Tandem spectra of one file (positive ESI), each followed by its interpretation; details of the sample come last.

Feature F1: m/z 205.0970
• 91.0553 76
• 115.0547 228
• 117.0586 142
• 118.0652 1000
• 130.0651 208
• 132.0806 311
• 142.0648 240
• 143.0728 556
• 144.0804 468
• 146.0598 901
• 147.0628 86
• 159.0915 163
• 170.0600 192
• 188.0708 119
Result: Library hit: Tryptophan; C11H12N2O2; [M+H]+; c1ccc2c(CC(N)C(=O)O)c[nH]c2c1. Compound class: Organoheterocyclic compounds > Indoles and derivatives. RT 0.9 min.
Peak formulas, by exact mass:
  91.0553: C7H7+
  115.0547: C9H7+
  118.0652: C8H8N+ from *c1c[nH]c2ccccc12
  130.0651: C9H8N+ indolylmethyl (quinolinium)
  132.0806: C9H10N+ from *Cc1c[nH]c2ccccc12
  142.0648: C10H8N+
  143.0728: C10H9N+•
  144.0804: C10H10N+
  146.0598: C9H8NO+
  159.0915: C10H11N2+ tryptophan immonium
  170.0600: C11H8NO+
  188.0708: C11H10NO2+

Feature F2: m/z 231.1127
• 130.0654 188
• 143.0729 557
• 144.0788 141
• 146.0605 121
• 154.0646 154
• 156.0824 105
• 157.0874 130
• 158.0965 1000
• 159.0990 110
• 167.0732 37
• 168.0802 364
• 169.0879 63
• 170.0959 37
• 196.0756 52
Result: Level 2: Tetrahydroharman-3-carboxylic acid | C13H14N2O2 | [M+H]+ | c1ccc2c3c([nH]c2c1)C(C)NC(C(=O)O)C3. RT 1.9 min.
Peak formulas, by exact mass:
  130.0654: C9H8N+ indolylmethyl (quinolinium)
  143.0729: C10H9N+•
  146.0605: C9H8NO+
  154.0646: C11H8N+
  158.0965: C11H12N+
  168.0802: C12H10N+
  170.0959: C12H12N+
  196.0756: C13H10NO+

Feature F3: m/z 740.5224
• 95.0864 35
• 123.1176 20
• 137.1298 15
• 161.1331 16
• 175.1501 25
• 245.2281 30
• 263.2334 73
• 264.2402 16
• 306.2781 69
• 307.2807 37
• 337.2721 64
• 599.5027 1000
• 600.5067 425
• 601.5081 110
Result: PE 36:4, C41H74NO8P, [M+H]+; phosphatidylethanolamine by its class-specific fragments. RT 7.4 min.
Peak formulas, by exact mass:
  306.2781: C20H36NO+
  599.5027: C39H67O4+

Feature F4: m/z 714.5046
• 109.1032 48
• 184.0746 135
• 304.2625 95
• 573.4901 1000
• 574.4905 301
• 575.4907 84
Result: Ion formula C39H73NO8P+; adduct and structure open. Class: Glycerophospholipids. RT 8.3 min.
Peak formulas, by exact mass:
  304.2625: C20H34NO+
  573.4901: C37H65O4+

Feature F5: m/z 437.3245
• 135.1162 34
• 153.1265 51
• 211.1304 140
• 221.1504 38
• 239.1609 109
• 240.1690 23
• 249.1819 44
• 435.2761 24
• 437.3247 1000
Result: No confident match or formula. RT 8.9 min.

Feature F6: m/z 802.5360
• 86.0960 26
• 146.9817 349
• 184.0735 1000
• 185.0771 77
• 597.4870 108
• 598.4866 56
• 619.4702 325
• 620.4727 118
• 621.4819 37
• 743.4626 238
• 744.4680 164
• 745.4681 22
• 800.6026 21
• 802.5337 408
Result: Ion formula C44H78NNaO8P+; adduct and structure open. Class: Glycerophospholipids. RT 9.0 min.
Peak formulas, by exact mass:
  146.9817: C2H5NaO4P+
  743.4626: C41H69NaO8P+
  744.4680: C41H70NaO8P+•
  802.5337: C44H78NNaO8P+ (precursor)

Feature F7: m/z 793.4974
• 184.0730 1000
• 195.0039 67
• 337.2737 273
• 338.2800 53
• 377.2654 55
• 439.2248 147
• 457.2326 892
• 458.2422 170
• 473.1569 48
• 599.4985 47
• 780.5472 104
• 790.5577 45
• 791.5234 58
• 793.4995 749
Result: No confident match or formula. RT 9.2 min.

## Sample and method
Source given for the study: food metagenome
Mass spectrometer: maXis
This injection: setting: solid material, frozen; material: Milk_almond_flavored; food category: food_source_plant; method: C18 reverse phase UHPLC, ESI positive, Bruker maXis impact HD; extract: ethanol-water (19:1)
Data set: GFOP - Food - Beverage - Data set 1
